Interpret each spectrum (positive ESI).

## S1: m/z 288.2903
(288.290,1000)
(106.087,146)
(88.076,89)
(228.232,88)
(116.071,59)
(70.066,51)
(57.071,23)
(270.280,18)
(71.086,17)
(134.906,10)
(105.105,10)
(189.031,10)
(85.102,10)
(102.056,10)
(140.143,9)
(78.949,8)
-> Composition C17H38NO2+; not identified further. RT = 832 s.
Annotated peaks: 57.071 C4H9+ | 71.086 C5H11+ | 85.102 C6H13+ | 228.232 C14H30NO+ (C3H8O lost) | 270.280 C17H36NO+ (H2O lost) | 288.290 C17H38NO2+ precursor

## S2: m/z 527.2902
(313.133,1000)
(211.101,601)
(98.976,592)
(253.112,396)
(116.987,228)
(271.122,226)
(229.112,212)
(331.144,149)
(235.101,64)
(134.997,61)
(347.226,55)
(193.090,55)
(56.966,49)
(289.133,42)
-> No annotation. RT = 833 s

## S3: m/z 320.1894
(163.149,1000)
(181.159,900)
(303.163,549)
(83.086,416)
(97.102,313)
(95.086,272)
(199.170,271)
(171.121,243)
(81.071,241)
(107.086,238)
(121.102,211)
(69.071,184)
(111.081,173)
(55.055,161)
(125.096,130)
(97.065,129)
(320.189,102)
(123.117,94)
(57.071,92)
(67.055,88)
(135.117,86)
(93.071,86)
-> Composition C15H30NO4S+; not identified further. Class: Carboxylic acids and derivatives. RT = 834 s.
Annotated peaks: 55.055 C4H7+ | 57.071 C4H9+ | 67.055 C5H7+ | 69.071 C5H9+ | 81.071 C6H9+ | 83.086 C6H11+ | 93.071 C7H9+ | 95.086 C7H11+ | 97.065 C6H9O+ | 97.102 C7H13+ | 107.086 C8H11+ | 111.081 C7H11O+ | 121.102 C9H13+ | 123.117 C9H15+ | 125.096 C8H13O+ | 135.117 C10H15+ | 163.149 C12H19+ | 171.121 C10H19S+ | 181.159 C12H21O+ | 199.170 C12H23O2+ | 303.163 C15H27O4S+ (NH3 lost) | 320.189 C15H30NO4S+ precursor

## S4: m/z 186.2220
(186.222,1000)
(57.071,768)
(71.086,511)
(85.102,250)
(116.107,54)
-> Composition C12H28N+; not identified further. Class: Organonitrogen compounds. RT = 835 s.
Annotated peaks: 57.071 C4H9+ | 71.086 C5H11+ | 85.102 C6H13+ | 186.222 C12H28N+ precursor

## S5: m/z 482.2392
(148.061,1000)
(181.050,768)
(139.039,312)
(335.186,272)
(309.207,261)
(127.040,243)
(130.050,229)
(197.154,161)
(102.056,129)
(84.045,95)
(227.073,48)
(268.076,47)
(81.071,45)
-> Ion C24H36NO9+, likely [M+H]+ of C24H35NO9; structure open. Class: Carboxylic acids and derivatives. RT = 837 s.
Annotated peaks: 81.071 C6H9+ | 84.045 C4H6NO+ | 102.056 C4H8NO2+ | 127.040 C6H7O3+ | 130.050 C5H8NO3+ | 139.039 C7H7O3+ | 148.061 C5H10NO4+ | 181.050 C9H9O4+ | 197.154 C12H21O2+ | 309.207 C18H29O4+ | 335.186 C19H27O5+

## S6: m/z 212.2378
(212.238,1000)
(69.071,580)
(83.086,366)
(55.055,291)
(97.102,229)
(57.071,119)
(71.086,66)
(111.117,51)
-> Composition C14H30N+; not identified further. RT = 839 s.
Annotated peaks: 55.055 C4H7+ | 57.071 C4H9+ | 69.071 C5H9+ | 71.086 C5H11+ | 83.086 C6H11+ | 97.102 C7H13+ | 111.117 C8H15+ | 212.238 C14H30N+ precursor

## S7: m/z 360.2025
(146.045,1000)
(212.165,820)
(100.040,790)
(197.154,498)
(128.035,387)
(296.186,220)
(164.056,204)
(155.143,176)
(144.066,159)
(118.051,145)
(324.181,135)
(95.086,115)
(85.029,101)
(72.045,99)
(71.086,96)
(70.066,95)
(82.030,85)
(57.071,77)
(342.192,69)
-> Ion C17H30NO7+, likely [M+H]+ of C17H29NO7; structure open. RT = 840 s.
Annotated peaks: 57.071 C4H9+ | 70.066 C4H8N+ | 71.086 C5H11+ | 72.045 C3H6NO+ | 82.030 C4H4NO+ | 85.029 C4H5O2+ | 95.086 C7H11+ | 100.040 C4H6NO2+ | 118.051 C4H8NO3+ | 128.035 C5H6NO3+ | 144.066 C6H10NO3+ | 146.045 C5H8NO4+ | 155.143 C10H19O+ | 164.056 C5H10NO5+ | 197.154 C12H21O2+ | 212.165 C12H22NO2+ | 296.186 C16H26NO4+ (CH2O2 + H2O lost) | 324.181 C17H26NO5+ (2 H2O lost) | 342.192 C17H28NO6+ (H2O lost)

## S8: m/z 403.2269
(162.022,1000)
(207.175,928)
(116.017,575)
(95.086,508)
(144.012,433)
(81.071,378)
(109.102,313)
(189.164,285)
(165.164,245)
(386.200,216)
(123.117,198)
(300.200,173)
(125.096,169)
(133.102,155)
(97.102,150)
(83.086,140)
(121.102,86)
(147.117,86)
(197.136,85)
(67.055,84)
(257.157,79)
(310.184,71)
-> Composition C19H35N2O5S+; not identified further. Class: Carboxylic acids and derivatives. RT = 841 s.
Annotated peaks: 67.055 C5H7+ | 81.071 C6H9+ | 83.086 C6H11+ | 95.086 C7H11+ | 97.102 C7H13+ | 109.102 C8H13+ | 116.017 C4H6NOS+ | 121.102 C9H13+ | 123.117 C9H15+ | 125.096 C8H13O+ | 133.102 C10H13+ | 144.012 C5H6NO2S+ | 147.117 C11H15+ | 162.022 C5H8NO3S+ | 165.164 C12H21+ | 189.164 C14H21+ | 197.136 C12H21S+ | 207.175 C14H23O+ | 257.157 C14H25O2S+ | 300.200 C16H30NO2S+ | 310.184 C17H28NO2S+ (C2H7NO3 lost) | 386.200 C19H32NO5S+ (NH3 lost)

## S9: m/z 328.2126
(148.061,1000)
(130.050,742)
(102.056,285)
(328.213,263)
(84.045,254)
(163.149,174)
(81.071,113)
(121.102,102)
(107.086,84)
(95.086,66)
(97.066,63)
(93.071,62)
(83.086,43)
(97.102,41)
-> Composition C17H30NO5+; not identified further. Class: Carboxylic acids and derivatives. RT = 848 s.
Annotated peaks: 81.071 C6H9+ | 83.086 C6H11+ | 84.045 C4H6NO+ | 93.071 C7H9+ | 95.086 C7H11+ | 97.066 C6H9O+ | 97.102 C7H13+ | 102.056 C4H8NO2+ | 107.086 C8H11+ | 121.102 C9H13+ | 130.050 C5H8NO3+ | 148.061 C5H10NO4+ | 163.149 C12H19+ | 328.213 C17H30NO5+ precursor

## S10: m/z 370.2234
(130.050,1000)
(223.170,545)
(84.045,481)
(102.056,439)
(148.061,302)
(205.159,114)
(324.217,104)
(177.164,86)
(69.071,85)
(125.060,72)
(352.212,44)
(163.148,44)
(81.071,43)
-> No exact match. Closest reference: FA 14:2;O amide of homoserine ([M+H]+ 342.2275), shifted by +27.9949 (+CO). (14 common, 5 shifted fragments) Formula C19H31NO6, [M+H]+. The formula is firmer than the structure. RT = 856 s.
Annotated peaks: 69.071 C5H9+ | 81.071 C6H9+ | 84.045 C4H6NO+ | 102.056 C4H8NO2+ | 125.060 C7H9O2+ | 130.050 C5H8NO3+ | 148.061 C5H10NO4+ | 163.148 C12H19+ | 177.164 C13H21+ | 205.159 C14H21O+ | 223.170 C14H23O2+ | 324.217 C18H30NO4+ (CH2O2 lost)

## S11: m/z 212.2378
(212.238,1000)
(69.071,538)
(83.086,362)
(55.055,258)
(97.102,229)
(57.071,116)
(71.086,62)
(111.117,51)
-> Composition C14H30N+; not identified further. RT = 860 s.
Annotated peaks: 55.055 C4H7+ | 57.071 C4H9+ | 69.071 C5H9+ | 71.086 C5H11+ | 83.086 C6H11+ | 97.102 C7H13+ | 111.117 C8H15+ | 212.238 C14H30N+ precursor

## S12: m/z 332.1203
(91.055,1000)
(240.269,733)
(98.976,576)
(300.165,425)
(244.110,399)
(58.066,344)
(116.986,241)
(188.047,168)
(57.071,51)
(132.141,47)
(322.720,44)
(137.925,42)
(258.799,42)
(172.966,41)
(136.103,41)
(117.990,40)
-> No annotation. RT = 860 s

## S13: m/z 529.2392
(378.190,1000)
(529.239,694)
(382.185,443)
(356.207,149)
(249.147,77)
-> Unassigned. RT = 860 s

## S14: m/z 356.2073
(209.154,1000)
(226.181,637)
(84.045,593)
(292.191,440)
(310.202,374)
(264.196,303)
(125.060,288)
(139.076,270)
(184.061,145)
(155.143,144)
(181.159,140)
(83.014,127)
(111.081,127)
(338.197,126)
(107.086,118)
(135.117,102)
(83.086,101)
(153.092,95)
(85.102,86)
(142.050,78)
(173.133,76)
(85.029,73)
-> Ion C18H30NO6+, likely [M+H]+ of C18H29NO6; structure open. Class: Carboxylic acids and derivatives. RT = 860 s.
Annotated peaks: 83.014 C4H3O2+ | 83.086 C6H11+ | 84.045 C4H6NO+ | 85.029 C4H5O2+ | 85.102 C6H13+ | 107.086 C8H11+ | 111.081 C7H11O+ | 125.060 C7H9O2+ | 135.117 C10H15+ | 139.076 C8H11O2+ | 142.050 C6H8NO3+ | 153.092 C9H13O2+ | 155.143 C10H19O+ | 173.133 C13H17+ | 181.159 C12H21O+ | 184.061 C8H10NO4+ | 209.154 C13H21O2+ | 226.181 C13H24NO2+ | 264.196 C16H26NO2+ (C2H4O4 lost) | 292.191 C17H26NO3+ (CH2O2 + H2O lost) | 310.202 C17H28NO4+ (CH2O2 lost) | 338.197 C18H28NO5+ (H2O lost)

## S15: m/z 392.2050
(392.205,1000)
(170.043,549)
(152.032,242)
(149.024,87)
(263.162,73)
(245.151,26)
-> Ion C19H31NNaO6+, likely [M+Na]+ of C19H31NO6; structure open. Class: Carboxylic acids and derivatives. RT = 860 s.
Annotated peaks: 149.024 C8H5O3+ | 152.032 C5H7NNaO3+ | 170.043 C5H9NNaO4+ | 245.151 C14H22NaO2+ | 263.162 C14H24NaO3+ | 392.205 C19H31NNaO6+ precursor

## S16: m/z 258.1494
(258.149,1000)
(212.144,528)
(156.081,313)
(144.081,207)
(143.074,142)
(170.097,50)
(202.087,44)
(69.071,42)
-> Ion C16H20NO2+, likely [M+H]+ of C16H19NO2; structure open. Class: Carboxylic acids and derivatives. RT = 861 s.
Annotated peaks: 69.071 C5H9+ | 143.074 C10H9N+• | 144.081 C10H10N+ | 156.081 C11H10N+ | 170.097 C12H12N+ (C4H8O2 lost) | 202.087 C12H12NO2+ (C4H8 lost) | 212.144 C15H18N+ (CH2O2 lost) | 258.149 C16H20NO2+ precursor
Chance of each structure for C16H19NO2 [M+H]+: 4-methyl-2-(naphthalen-2-ylamino)pentanoic acid, CC(C)CC(Nc1ccc2ccccc2c1)C(=O)O: 16% | something else: 84%

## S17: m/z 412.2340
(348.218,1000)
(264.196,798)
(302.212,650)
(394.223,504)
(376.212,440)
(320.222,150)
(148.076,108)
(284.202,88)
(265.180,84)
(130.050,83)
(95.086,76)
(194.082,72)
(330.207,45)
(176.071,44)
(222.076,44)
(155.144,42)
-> Composition C21H34NO7+; not identified further. Class: Carboxylic acids and derivatives. RT = 861 s.
Annotated peaks: 95.086 C7H11+ | 130.050 C5H8NO3+ | 148.076 C9H10NO+ | 155.144 C10H19O+ | 176.071 C10H10NO2+ | 194.082 C10H12NO3+ | 222.076 C11H12NO4+ | 264.196 C16H26NO2+ | 265.180 C16H25O3+ | 284.202 C19H26NO+ | 302.212 C19H28NO2+ | 320.222 C19H30NO3+ (C2H4O4 lost) | 330.207 C20H28NO3+ (CH6O4 lost) | 348.218 C20H30NO4+ (CH2O2 + H2O lost) | 376.212 C21H30NO5+ (2 H2O lost) | 394.223 C21H32NO6+ (H2O lost)

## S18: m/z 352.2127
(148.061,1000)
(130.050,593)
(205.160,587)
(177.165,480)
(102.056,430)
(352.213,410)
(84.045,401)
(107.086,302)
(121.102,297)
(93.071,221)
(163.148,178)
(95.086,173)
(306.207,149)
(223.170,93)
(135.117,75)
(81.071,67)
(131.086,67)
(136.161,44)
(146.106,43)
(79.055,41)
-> Ion C19H30NO5+, likely [M+H]+ of C19H29NO5; structure open. Class: Carboxylic acids and derivatives. RT = 861 s.
Annotated peaks: 79.055 C6H7+ | 81.071 C6H9+ | 84.045 C4H6NO+ | 93.071 C7H9+ | 95.086 C7H11+ | 102.056 C4H8NO2+ | 107.086 C8H11+ | 121.102 C9H13+ | 130.050 C5H8NO3+ | 131.086 C10H11+ | 135.117 C10H15+ | 148.061 C5H10NO4+ | 163.148 C12H19+ | 177.165 C13H21+ | 205.160 C14H21O+ | 223.170 C14H23O2+ | 306.207 C18H28NO3+ (CH2O2 lost) | 352.213 C19H30NO5+ precursor

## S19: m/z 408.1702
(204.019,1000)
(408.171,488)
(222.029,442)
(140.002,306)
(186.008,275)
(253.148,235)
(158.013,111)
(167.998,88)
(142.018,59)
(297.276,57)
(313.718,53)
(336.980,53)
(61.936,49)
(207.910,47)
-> Not annotated. RT = 864 s

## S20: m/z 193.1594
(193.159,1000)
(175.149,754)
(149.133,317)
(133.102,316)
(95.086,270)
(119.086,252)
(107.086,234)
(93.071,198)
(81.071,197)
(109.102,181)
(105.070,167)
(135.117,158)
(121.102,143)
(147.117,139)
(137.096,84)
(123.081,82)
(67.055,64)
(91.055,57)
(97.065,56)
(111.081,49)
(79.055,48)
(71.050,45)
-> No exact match. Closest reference: 12-Hydroxy lauric acid, O=C(O)CCCCCCCCCCCO ([M+H-2H2O]+ 181.1587), shifted by +12.0000 (+C). 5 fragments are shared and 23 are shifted. That gives C13H21O+. RT = 865 s.
Annotated peaks: 67.055 C5H7+ | 71.050 C4H7O+ | 79.055 C6H7+ | 81.071 C6H9+ | 91.055 C7H7+ | 93.071 C7H9+ | 95.086 C7H11+ (C6H10O lost) | 97.065 C6H9O+ (C7H12 lost) | 105.070 C8H9+ (C5H12O lost) | 107.086 C8H11+ (C5H10O lost) | 109.102 C8H13+ (C5H8O lost) | 111.081 C7H11O+ (C6H10 lost) | 119.086 C9H11+ (C4H10O lost) | 121.102 C9H13+ (C4H8O lost) | 123.081 C8H11O+ (C5H10 lost) | 133.102 C10H13+ (C3H8O lost) | 135.117 C10H15+ (C3H6O lost) | 137.096 C9H13O+ (C4H8 lost) | 147.117 C11H15+ (C2H6O lost) | 149.133 C11H17+ (C2H4O lost) | 175.149 C13H19+ (H2O lost) | 193.159 C13H21O+ precursor

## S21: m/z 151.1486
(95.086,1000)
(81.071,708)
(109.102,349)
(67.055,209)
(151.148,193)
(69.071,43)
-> Composition C11H19+; not identified further. RT = 866 s.
Annotated peaks: 67.055 C5H7+ (C6H12 lost) | 69.071 C5H9+ (C6H10 lost) | 81.071 C6H9+ (C5H10 lost) | 95.086 C7H11+ (C4H8 lost) | 109.102 C8H13+ (C3H6 lost) | 151.148 C11H19+ precursor

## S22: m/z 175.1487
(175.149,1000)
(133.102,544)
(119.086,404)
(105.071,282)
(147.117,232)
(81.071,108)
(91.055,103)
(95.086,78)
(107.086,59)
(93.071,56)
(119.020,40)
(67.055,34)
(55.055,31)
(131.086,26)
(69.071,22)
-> Composition C13H19+; not identified further. RT = 866 s.
Annotated peaks: 55.055 C4H7+ | 67.055 C5H7+ | 69.071 C5H9+ | 81.071 C6H9+ (C7H10 lost) | 91.055 C7H7+ (C6H12 lost) | 93.071 C7H9+ (C6H10 lost) | 95.086 C7H11+ (C6H8 lost) | 105.071 C8H9+ (C5H10 lost) | 107.086 C8H11+ (C5H8 lost) | 119.086 C9H11+ (C4H8 lost) | 131.086 C10H11+ (C3H8 lost) | 133.102 C10H13+ (C3H6 lost) | 147.117 C11H15+ (C2H4 lost) | 175.149 C13H19+ precursor
Chance of each structure for C13H20O [M+H-H2O]+: 2,5,5-trimethyl-1,3,6,7-tetrahydronaphthalen-2-ol, CC1(O)CC=C2C(=CCCC2(C)C)C1: 12% | CC1=CC2=CC(O)CC(C)(C)C2CC1 (in silico): 3% | something else: 85%

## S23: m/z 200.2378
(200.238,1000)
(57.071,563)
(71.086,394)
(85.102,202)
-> Composition C13H30N+; not identified further. Class: Organonitrogen compounds. RT = 867 s.
Annotated peaks: 57.071 C4H9+ | 71.086 C5H11+ | 85.102 C6H13+ | 200.238 C13H30N+ precursor

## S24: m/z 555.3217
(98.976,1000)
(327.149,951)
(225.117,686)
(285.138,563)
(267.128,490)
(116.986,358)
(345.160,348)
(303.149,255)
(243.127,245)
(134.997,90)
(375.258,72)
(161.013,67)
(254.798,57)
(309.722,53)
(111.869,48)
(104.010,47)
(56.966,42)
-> Unknown. RT = 867 s

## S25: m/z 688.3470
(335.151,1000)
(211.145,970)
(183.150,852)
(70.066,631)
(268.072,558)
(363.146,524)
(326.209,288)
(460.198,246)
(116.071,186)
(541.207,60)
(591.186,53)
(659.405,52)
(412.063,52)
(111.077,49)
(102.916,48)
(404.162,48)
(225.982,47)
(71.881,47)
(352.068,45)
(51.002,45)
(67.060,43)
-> Unassigned. RT = 867 s

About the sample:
Source: Pseudomonas vranovensis
MS platform: Q Exactive
Preparation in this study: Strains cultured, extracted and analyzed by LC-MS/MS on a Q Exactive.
Strain: T-26
Study: Tiny Earth JGI strains Batch 1
